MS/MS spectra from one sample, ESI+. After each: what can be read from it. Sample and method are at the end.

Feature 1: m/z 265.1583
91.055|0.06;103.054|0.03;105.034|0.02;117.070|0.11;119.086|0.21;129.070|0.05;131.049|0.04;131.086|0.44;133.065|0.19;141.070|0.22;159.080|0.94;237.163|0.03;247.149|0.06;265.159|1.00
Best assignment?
Likely formula C19H20O ([M+H]+, ion C19H21O+). Retention 10.7 min.

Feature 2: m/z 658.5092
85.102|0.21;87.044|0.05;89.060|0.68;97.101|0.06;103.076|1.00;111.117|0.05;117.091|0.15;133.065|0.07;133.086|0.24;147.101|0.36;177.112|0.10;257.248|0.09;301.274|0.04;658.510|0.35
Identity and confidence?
Likely formula C33H68O11 ([M+NH4]+, ion C33H72NO11+). Class: Organooxygen compounds. Retention 11.0 min.
Chance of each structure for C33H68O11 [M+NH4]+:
CCCCCCCCCCCCOCCOCCOCCOCCOCCOCCOCCOCCOCCOCCOC, p=0.50
CCCCCCCCCCCCOCCOCCCOCCOCCOCCOCCOCCOCCOCCOCCO, p=0.07
CCCCCCCCCCCCOCCOCCOCCOCCOCCOCCOCCOCCOCCOCCCO, p=0.03
not listed, p=0.40

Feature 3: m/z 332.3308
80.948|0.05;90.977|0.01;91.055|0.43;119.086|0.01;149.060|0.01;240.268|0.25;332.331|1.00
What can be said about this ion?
[M]+ of C23H42N: Benzyl-dimethyl-tetradecylammonium, CCCCCCCCCCCCCC[N+](C)(C)Cc1ccccc1, or an isomer much like it. Retention 10.6 min.
Chance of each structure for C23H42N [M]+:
Benzyl-dimethyl-tetradecylammonium, CCCCCCCCCCCCCC[N+](C)(C)Cc1ccccc1, p=0.97
not listed, p=0.03

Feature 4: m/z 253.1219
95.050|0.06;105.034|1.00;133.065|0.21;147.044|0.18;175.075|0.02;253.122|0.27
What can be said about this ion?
Likely formula C17H16O2 ([M+H]+, ion C17H17O2+). Retention 10.8 min.

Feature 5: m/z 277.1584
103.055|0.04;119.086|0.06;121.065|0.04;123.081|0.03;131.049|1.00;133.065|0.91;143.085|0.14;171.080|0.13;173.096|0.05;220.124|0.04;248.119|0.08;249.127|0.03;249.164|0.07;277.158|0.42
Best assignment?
Ion formula probably C20H21O+. Retention 10.9 min.

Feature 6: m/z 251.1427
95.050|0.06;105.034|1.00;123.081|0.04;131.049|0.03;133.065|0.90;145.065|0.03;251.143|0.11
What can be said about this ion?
Composition C18H19O+; not identified further. Retention 10.7 min.

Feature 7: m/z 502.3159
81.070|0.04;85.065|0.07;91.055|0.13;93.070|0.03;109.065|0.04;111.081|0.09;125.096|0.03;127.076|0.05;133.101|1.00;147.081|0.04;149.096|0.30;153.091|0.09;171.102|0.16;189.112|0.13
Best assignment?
C29H40O6, [M+NH4]+: CCCc1ccc(C2OC(C(O)CO)C3OC(c4ccc(CCC)cc4)OC(CCC)C3O2)cc1 or an isomer (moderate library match). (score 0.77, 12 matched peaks). Retention 10.8 min.

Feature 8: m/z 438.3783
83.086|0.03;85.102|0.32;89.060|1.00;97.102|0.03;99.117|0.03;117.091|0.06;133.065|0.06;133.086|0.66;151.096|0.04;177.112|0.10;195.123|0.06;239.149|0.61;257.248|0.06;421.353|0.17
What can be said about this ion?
Likely formula C23H48O6 ([M+NH4]+, ion C23H52NO6+). Retention 11.0 min.
Chance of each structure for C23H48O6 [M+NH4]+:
2-[2-[2-[2-(2-tridecoxyethoxy)ethoxy]ethoxy]ethoxy]ethanol, CCCCCCCCCCCCCOCCOCCOCCOCCOCCO, p=0.30
not listed, p=0.70

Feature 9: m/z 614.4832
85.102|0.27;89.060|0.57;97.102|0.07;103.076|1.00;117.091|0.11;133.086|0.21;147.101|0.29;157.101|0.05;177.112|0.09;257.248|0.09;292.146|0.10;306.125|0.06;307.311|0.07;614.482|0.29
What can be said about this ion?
Likely formula C31H64O10 ([M+NH4]+, ion C31H68NO10+). Retention 11.0 min.
Chance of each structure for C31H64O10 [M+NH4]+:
CCCCCCCCCCCCOCCOCCOCCOCCOCCOCCOCCOCCOCCOC, p=0.53
not listed, p=0.47

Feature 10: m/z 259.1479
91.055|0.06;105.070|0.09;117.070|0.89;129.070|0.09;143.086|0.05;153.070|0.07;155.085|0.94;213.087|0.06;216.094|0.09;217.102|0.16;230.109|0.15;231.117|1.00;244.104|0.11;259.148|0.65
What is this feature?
Composition C20H19+; not identified further. Retention 10.6 min.

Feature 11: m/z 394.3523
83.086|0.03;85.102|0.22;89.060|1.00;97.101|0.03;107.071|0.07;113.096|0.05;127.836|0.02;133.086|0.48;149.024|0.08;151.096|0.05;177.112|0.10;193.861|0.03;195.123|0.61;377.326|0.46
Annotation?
Likely formula C21H44O5 ([M+NH4]+, ion C21H48NO5+). Retention 10.9 min.
Chance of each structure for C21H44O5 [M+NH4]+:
2-[2-[2-(2-tridecoxyethoxy)ethoxy]ethoxy]ethanol, CCCCCCCCCCCCCOCCOCCOCCOCCO, p=0.39
2-[2-[2-[2-(11-methyldodecoxy)ethoxy]ethoxy]ethoxy]ethanol, CC(C)CCCCCCCCCCOCCOCCOCCOCCO, p=0.11
CCCCCCCCCC(C)CCOCCOCCOCCOCCO (in silico), p=0.03
not listed, p=0.47

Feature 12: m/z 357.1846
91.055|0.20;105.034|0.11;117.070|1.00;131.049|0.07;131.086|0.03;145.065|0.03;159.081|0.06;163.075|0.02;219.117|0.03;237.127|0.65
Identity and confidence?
Composition C25H25O2+; not identified further. Retention 10.5 min.

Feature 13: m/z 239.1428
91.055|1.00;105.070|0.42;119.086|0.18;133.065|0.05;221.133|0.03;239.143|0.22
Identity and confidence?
Composition C17H19O+; not identified further. Retention 10.5 min.

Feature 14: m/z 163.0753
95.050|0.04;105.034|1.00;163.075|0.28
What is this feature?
Composition C10H11O2+; not identified further. Retention 10.4 min.

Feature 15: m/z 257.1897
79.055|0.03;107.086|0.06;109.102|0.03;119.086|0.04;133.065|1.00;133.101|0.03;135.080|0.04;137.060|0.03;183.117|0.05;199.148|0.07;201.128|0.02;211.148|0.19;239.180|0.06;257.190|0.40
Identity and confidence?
Composition C18H25O+; not identified further. Retention 10.6 min.

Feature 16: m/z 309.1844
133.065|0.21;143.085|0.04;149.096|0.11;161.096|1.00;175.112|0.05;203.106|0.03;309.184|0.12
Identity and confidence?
Likely formula C21H24O2 ([M+H]+, ion C21H25O2+). Retention 10.6 min.

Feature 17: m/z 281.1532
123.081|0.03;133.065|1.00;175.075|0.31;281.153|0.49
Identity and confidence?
Composition C19H21O2+; not identified further. Retention 11.0 min.

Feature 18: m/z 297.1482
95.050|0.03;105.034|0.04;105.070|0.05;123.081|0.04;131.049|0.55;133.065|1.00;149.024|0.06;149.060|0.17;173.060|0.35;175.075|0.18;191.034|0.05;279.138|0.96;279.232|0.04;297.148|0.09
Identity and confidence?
Likely formula C19H20O3 ([M+H]+, ion C19H21O3+). Retention 10.3 min.

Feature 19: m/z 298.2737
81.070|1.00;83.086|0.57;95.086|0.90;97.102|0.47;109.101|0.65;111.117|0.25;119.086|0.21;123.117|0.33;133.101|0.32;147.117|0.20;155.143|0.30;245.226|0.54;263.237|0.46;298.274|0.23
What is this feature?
Composition C18H36NO2+; not identified further. Retention 10.5 min.

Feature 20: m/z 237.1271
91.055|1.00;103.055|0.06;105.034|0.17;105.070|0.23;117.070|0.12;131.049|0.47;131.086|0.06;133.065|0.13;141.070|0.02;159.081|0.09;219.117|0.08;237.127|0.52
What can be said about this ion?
Composition C17H17O+; not identified further. Retention 10.3 min.

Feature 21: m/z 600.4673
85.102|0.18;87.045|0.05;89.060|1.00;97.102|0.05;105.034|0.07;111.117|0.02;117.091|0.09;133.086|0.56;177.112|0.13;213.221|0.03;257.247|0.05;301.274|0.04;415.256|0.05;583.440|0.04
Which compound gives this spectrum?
Likely formula C30H62O10 ([M+NH4]+, ion C30H66NO10+). Retention 10.8 min.
Chance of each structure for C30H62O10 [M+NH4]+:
CCCCCCCCCCOCC(C)OCC(C)OCCOCCOCCOCCOCCOCCOCCO, p=0.51
Polidocanol, CCCCCCCCCCCCOCCOCCOCCOCCOCCOCCOCCOCCOCCO, p=0.03
not listed, p=0.46

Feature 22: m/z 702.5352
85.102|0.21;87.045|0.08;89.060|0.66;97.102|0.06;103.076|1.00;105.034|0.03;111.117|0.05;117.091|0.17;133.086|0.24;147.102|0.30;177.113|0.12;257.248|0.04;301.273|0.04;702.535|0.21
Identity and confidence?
Likely formula C35H72O12 ([M+NH4]+, ion C35H76NO12+). Retention 11.0 min.
Chance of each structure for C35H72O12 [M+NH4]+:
CCCCCCCCCCCCOCCOCCOCCOCCOCCOCCOCCOCCOCCOCCOCCOC, p=0.48
not listed, p=0.52

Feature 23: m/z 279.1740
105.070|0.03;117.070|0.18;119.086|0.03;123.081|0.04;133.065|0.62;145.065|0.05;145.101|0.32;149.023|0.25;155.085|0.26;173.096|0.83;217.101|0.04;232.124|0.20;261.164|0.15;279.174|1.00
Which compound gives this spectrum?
Composition C20H23O+; not identified further. Retention 10.7 min.

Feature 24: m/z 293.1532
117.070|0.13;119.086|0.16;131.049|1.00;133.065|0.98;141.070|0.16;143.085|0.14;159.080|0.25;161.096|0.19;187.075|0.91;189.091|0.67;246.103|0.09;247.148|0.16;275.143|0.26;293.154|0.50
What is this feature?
Composition C20H21O2+; not identified further. Retention 10.4 min.

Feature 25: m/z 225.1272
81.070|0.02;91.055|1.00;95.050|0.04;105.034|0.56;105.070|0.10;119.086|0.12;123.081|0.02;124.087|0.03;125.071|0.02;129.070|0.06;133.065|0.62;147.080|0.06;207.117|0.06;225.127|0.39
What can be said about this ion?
Composition C16H17O+; not identified further. Retention 10.3 min.

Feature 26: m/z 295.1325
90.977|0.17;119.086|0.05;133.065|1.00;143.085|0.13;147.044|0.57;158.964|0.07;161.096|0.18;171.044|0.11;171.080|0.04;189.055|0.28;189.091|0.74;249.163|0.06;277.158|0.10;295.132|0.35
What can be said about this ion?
Composition C19H19O3+; not identified further. Retention 10.6 min.

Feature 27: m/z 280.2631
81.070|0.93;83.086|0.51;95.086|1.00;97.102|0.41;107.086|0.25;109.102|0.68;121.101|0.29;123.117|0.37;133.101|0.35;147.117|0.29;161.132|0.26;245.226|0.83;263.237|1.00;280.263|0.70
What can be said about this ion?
Composition C18H34NO+; not identified further. Class: Fatty Acyls. Retention 10.8 min.

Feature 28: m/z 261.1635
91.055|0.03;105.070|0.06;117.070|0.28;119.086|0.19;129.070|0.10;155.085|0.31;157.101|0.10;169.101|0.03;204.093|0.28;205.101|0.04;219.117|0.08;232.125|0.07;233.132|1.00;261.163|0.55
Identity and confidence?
Composition C20H21+; not identified further. Retention 10.7 min.

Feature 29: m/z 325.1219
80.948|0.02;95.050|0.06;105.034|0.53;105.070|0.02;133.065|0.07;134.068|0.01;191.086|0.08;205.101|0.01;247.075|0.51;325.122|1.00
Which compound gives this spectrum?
Likely formula C23H16O2 ([M+H]+, ion C23H17O2+). Retention 10.7 min.

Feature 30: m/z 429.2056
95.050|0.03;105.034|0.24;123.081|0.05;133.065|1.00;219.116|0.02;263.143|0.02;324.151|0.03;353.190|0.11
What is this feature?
Formula only (level 4): ion C28H29O4+; adduct uncertain. Retention 10.8 min.

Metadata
Source given for the study: environmental samples
Mass spectrometer: Q Exactive
Preparation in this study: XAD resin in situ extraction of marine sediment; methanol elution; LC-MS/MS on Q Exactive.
Material: marine sediment
Extract: XAD resin in situ extraction
Data set: LC-MS/MS of XAD in situ extraction of marine sediment
Accession: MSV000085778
